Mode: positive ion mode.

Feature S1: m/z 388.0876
73.0281	3
74.0964	4
83.0121	3
95.0488	3
101.0229	7 <C4H5O3+>
105.0333	6 <C7H5O+>
107.0487	16 <C7H7O+>
123.0438	28 <C7H7O2+>
133.0282	46 <C8H5O2+>
135.0440	6 <C8H7O2+>
137.0595	7 <C8H9O2+>
151.0388	17 <C8H7O3+>
161.0230	29 <C9H5O3+>
179.0339	100 <C9H7O4+>
Interpretation: Ion formula C15H18NO11+; adduct and structure open. (p = 0.98). RT 2.4 min.

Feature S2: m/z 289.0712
57.0695	2
65.0384	5 <C5H5+>
79.8856	2
89.0386	2
93.0333	4
107.0489	4 <C7H7O+>
111.0438	45 <C6H7O2+>
123.0439	51 <C7H7O2+>
127.0388	18 <C6H7O3+>
131.0487	4
135.0440	100 <C8H7O2+>
137.0229	3
139.0389	33 <C7H7O3+>
149.0237	5 <C8H5O3+>
149.0597	2
151.0390	17 <C8H7O3+>
159.0435	3
163.0388	5 <C9H7O3+>
165.0551	3
179.0351	3
231.0632	3
Interpretation: C15H13O6+; most likely C15H12O6 as [M+H]+. No structure assigned. (p = 0.96). RT 2.2 min.
Ranked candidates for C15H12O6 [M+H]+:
- 2-(3,4-dihydroxyphenyl)-2H-chromene-3,5,7-triol, OC1=Cc2c(O)cc(O)cc2OC1c1ccc(O)c(O)c1: 12%
- Oc1ccc2c(c1)OC1c3c(O)cc(O)cc3OC2C1O: 6%
- 2-(2,6-dihydroxyphenyl)-5,7-dihydroxy-4H-chromen-3-one, O=C1Cc2c(O)cc(O)cc2OC1c1c(O)cccc1O: 5%
- not listed: 77%

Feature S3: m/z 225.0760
67.0542	6 <C5H7+>
83.0852	5
91.0544	7 <C7H7+>
93.0387	5
95.0494	100 <C6H7O+>
121.0650	7 <C8H9O+>
123.0444	32 <C7H7O2+>
140.0475	9
155.0703	12 <C8H11O3+ (loss of C3H2O2)>
Interpretation: C11H13O5+; most likely C11H12O5 as [M+H]+. No structure assigned. (p = 0.97). RT 2.4 min.
Ranked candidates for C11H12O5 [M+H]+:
- COc1cc(C=O)cc(OC)c1OC(C)=O: 30%
- not listed: 70%

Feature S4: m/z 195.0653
55.9343	22
65.0384	52 <C5H5+>
79.0538	5 <C6H7+>
89.0385	7 <C7H5+>
89.0595	10
91.0540	37 <C7H7+>
93.0334	20 <C6H5O+>
93.0692	4 <C7H9+>
95.0494	8 <C6H7O+>
107.0492	6 <C7H7O+ (loss of C3H4O3)>
110.0368	5
111.0439	100 <C6H7O2+ (loss of C4H4O2)>
117.0337	4
121.0646	5 <C8H9O+ (loss of C2H2O3)>
125.0596	42 <C7H9O2+ (loss of C3H2O2)>
138.0658	5
149.0597	13 <C9H9O2+ (loss of CH2O2)>
153.0546	12 <C8H9O3+ (loss of C2H2O)>
Interpretation: Ion formula C10H11O4+; adduct and structure open. (p = 1.00). RT 1.5 min.

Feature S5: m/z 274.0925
56.0493	41 <C3H6N+>
60.0442	100 <C2H6NO+>
65.0383	10 <C5H5+>
67.0540	49 <C5H7+>
68.0493	3
73.0646	3
82.0649	55 <C5H8N+>
83.0489	59 <C5H7O+>
87.0076	4 <C3H3O3+>
93.0332	19 <C6H5O+>
100.0754	54 <C5H10NO+>
101.0595	17 <C5H9O2+>
110.0598	59 <C6H8NO+>
111.0438	13 <C6H7O2+>
128.0704	19 <C6H10NO2+>
129.0544	2
142.0862	39 <C7H12NO2+>
146.0812	20 <C6H12NO3+>
188.0901	2
245.9019	2
Interpretation: Ion formula probably C11H16NO7+. (p = 0.50). RT 1.3 min.

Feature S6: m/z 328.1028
89.0723	6
119.8338	6
120.0442	19 <C7H6NO+>
166.0499	100 <C8H8NO3+>
168.1576	6
184.0595	11 <C8H10NO4+>
239.7808	6
Interpretation: Ion formula C14H18NO8+; adduct and structure open. (p = 0.99). RT 2.8 min.

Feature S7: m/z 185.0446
53.0385	2
53.9389	11
55.0177	16 <C3H3O+>
57.9346	5
58.9424	3
65.0384	9 <C5H5+>
67.0540	12 <C5H7+>
68.9969	7 <C3HO2+>
70.9415	3
71.0488	3
75.9452	5
83.0487	4
88.9521	4
93.0333	6 <C6H5O+ (loss of C2H4O4)>
95.0489	6 <C6H7O+ (loss of C2H2O4)>
98.9611	17
99.0438	5 <C5H7O2+ (loss of C3H2O3)>
99.9689	4
111.0439	7 <C6H7O2+ (loss of C2H2O3)>
115.9635	2
116.9718	15
117.9795	6
121.0287	2
139.0389	100 <C7H7O3+ (loss of CH2O2)>
Interpretation: C8H9O5+; most likely C8H8O5 as [M+H]+. No structure assigned. (p = 0.98). RT 1.4 min.

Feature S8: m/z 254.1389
60.0807	78 <C3H10N+>
65.0386	3
91.0541	7 <C7H7+>
93.0334	4 <C6H5O+>
111.0439	19 <C6H7O2+>
119.0490	6 <C8H7O+>
121.0646	2
125.0595	47 <C7H9O2+>
149.0596	71 <C9H9O2+>
153.0544	100 <C8H9O3+>
177.0546	5 <C10H9O3+ (loss of C3H11NO)>
195.0650	4
Interpretation: Ion formula C13H20NO4+; adduct and structure open. Likely class: Carboxylic acids and derivatives. (p = 1.00). RT 1.5 min.

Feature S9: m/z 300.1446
57.0333	14 <C3H5O+>
73.0284	3
74.0421	3
75.0439	24 <C3H7O2+>
90.8910	2
91.0542	8 <C7H7+>
119.0490	7 <C8H7O+>
121.0650	6 <C8H9O+>
137.0597	100 <C8H9O2+>
137.9346	3
138.0903	3
174.1584	3
206.9454	3
270.2100	3
Interpretation: Ion formula C14H22NO6+; adduct and structure open. (p = 1.00). RT 1.6 min.

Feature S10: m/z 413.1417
74.0598	3 <C3H8NO+>
120.0652	9 <C4H10NO3+ (*NC(C(=O)O)C(C)O)>
136.0617	100 <C5H6N5+ protonated adenine>
147.0439	10
162.0410	76 <C6H4N5O+>
176.9672	3
194.9951	4
221.9829	6
281.0999	10 <C12H15N3O5+•>
Interpretation: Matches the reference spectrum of N6-Threonylcarbamoyladenosine. Formula C15H20N6O8, ion [M+H]+, structure CC(O)C(NC(=O)Nc1ncnc2c1ncn2C1OC(CO)C(O)C1O)C(=O)O. (Nucleosides, nucleotides, and analogues > Purine nucleosides). RT 3.0 min.

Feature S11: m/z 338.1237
91.0540	3
119.0492	17 <C8H7O+>
120.0808	2
147.0441	25 <C9H7O2+>
175.0390	69 <C10H7O3+>
207.0417	2
207.0652	100 <C11H11O4+>
207.0880	2
338.1222	3 <C16H20NO7+ precursor>
Interpretation: Ion formula C16H20NO7+; adduct and structure open. (p = 1.00). RT 2.8 min.

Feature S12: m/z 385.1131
95.0490	4 <C6H7O+>
97.0284	3
105.0696	12 <C8H9+>
123.0441	7 <C7H7O2+>
127.8745	3
133.0646	39 <C9H9O+>
145.0643	4
155.0702	4
161.0594	100 <C10H9O2+>
167.0701	20 <C9H11O3+>
183.0652	3
193.0854	20 <C11H13O3+>
205.0859	4
207.0657	8 <C11H11O4+>
224.2392	3
233.0452	4
233.0798	6 <C13H13O4+>
251.0908	4 <C13H15O5+>
281.2381	4
374.4218	3
Interpretation: C17H21O10+; most likely C17H20O10 as [M+H]+. No structure assigned. (p = 0.92). RT 2.2 min.

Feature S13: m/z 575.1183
151.0385	3
163.0385	4
181.0491	5 <C9H9O4+>
187.0385	2
319.0598	2
337.0699	5 <C19H13O6+>
349.0713	3
353.0647	9 <C19H13O7+>
365.0652	10 <C20H13O7+>
367.0804	17 <C20H15O7+>
377.0644	2
379.0819	3
395.0760	100 <C21H15O8+>
529.1108	2
539.0956	6 <C30H19O10+ (loss of 2 H2O)>
557.1067	5 <C30H21O11+ (loss of H2O)>
Interpretation: C30H23O12+; most likely C30H22O12 as [M+H]+. No structure assigned. (p = 0.94). RT 1.5 min.

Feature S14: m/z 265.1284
55.0542	12 <C4H7+>
57.0697	100 <C4H9+>
69.0333	7 <C4H5O+>
69.0700	4
81.0332	65 <C5H5O+>
81.0696	5 <C6H9+>
83.0858	4 <C6H11+>
85.0281	5 <C4H5O2+>
85.0648	5 <C5H9O+>
95.0855	5 <C7H11+>
109.0284	8 <C6H5O2+>
Interpretation: C11H21O7+; most likely C11H20O7 as [M+H]+. No structure assigned. Likely class: Organooxygen compounds. (p = 0.97). RT 2.5 min.
Ranked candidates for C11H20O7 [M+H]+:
- CC(C)CC(=O)OC1C(O)C(O)C(O)C(O)C1O (in silico): 7%
- CCC(C)C(=O)OC1C(O)C(O)C(O)C(O)C1O (in silico): 5%
- not listed: 88%

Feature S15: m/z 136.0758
53.9393	85
55.9346	23
59.9304	2
71.9295	13
72.9374	31
76.9332	14
89.9401	3
90.9480	14
91.0546	100 <C7H7+ (loss of CH3NO)>
94.0656	15 <C6H8N+ (loss of C2H2O)>
94.9439	7
107.9509	5
117.0579	11 <C8H7N+•>
118.0658	77 <C8H8N+ (loss of H2O)>
136.0760	3 <C8H10NO+ precursor>
Interpretation: Ion formula C8H10NO+; adduct and structure open. (p = 0.99). RT 2.3 min.

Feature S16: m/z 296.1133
91.0541	8 <C7H7+>
95.0492	3
112.0335	2
119.0489	11 <C8H7O+>
151.0752	100 <C9H11O2+>
159.0466	3
186.1946	3
187.0754	6 <C12H11O2+>
203.0714	3
216.8911	4
217.0729	4
232.0970	52 <C13H14NO3+ (loss of CH2O2 + H2O)>
233.0808	7 <C13H13O4+ (loss of CH5NO2)>
247.9743	4
250.1073	57 <C13H16NO4+ (loss of CH2O2)>
Interpretation: C14H18NO6+; most likely C14H17NO6 as [M+H]+. No structure assigned. (p = 0.98). RT 1.4 min.

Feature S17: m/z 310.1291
86.0598	9 <C4H8NO+>
87.0437	4
114.0549	13 <C5H8NO2+>
137.0596	100 <C8H9O2+>
179.0708	11 <C10H11O3+>
Interpretation: C15H20NO6+; most likely C15H19NO6 as [M+H]+. No structure assigned. (p = 0.92). RT 1.7 min.

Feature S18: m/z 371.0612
69.0333	10 <C4H5O+>
73.0281	7 <C3H5O2+>
95.0489	6 <C6H7O+>
101.0229	9 <C4H5O3+>
107.0491	9 <C7H7O+>
111.0075	7 <C5H3O3+>
111.0438	11 <C6H7O2+>
123.0439	93 <C7H7O2+>
129.0543	8 <C6H9O3+>
133.0283	28 <C8H5O2+>
135.0440	100 <C8H7O2+>
143.0489	7 <C10H7O+>
147.0443	11 <C9H7O2+>
149.0235	8 <C8H5O3+>
149.0599	7 <C9H9O2+>
151.0388	28 <C8H7O3+>
161.0232	73 <C9H5O3+>
161.0595	18 <C10H9O2+>
163.0389	18 <C9H7O3+>
171.0434	7 <C11H7O2+>
175.0394	13 <C10H7O3+>
177.0184	9 <C9H5O4+>
177.0549	7 <C10H9O3+>
177.0915	7 <C11H13O2+>
179.0340	73 <C9H7O4+>
187.0387	14 <C11H7O3+>
189.0547	36 <C11H9O3+>
199.0387	6 <C12H7O3+>
Interpretation: Ion formula C15H15O11+; adduct and structure open. (p = 0.99). RT 2.0 min.

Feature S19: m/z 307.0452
80.1135	2
84.0444	5
95.0124	8 <C5H3O2+>
111.0442	4
121.0282	100 <C7H5O2+>
123.0075	79
130.0649	4
130.8315	3
141.0181	41 <C6H5O4+>
146.0599	37
157.0759	4
158.0605	5
169.0133	33 <C7H5O5+>
175.0869	4
Interpretation: C14H11O8+; most likely C14H10O8 as [M+H]+. No structure assigned. (p = 0.92). RT 2.0 min.

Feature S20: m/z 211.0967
67.0539	2
79.0541	2
91.0540	12 <C7H7+>
95.0483	4
105.0695	6 <C8H9+>
109.0648	4
119.0490	11 <C8H7O+ (loss of C3H8O3)>
122.0358	7
126.0099	7
137.0596	100 <C8H9O2+ (loss of C3H6O2)>
147.0442	4
Interpretation: C11H15O4+; most likely C11H14O4 as [M+H]+. No structure assigned. Likely class: Phenols. (p = 0.85). RT 2.8 min.
Ranked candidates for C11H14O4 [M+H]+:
- COC(=O)CCc1ccc(O)c(OC)c1: 33%
- not listed: 67%

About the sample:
Organism: Piper
Mass spectrometer: Orbitrap ID-X
Preparation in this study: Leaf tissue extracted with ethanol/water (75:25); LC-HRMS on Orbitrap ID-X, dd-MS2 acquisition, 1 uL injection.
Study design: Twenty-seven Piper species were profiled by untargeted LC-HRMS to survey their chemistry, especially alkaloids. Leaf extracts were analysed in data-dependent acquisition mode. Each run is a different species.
Material: leaf
Extract: ethanol/water 75:25
Method: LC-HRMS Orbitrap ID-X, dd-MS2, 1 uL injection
Study: Piper Plants LC-HRMS Screening
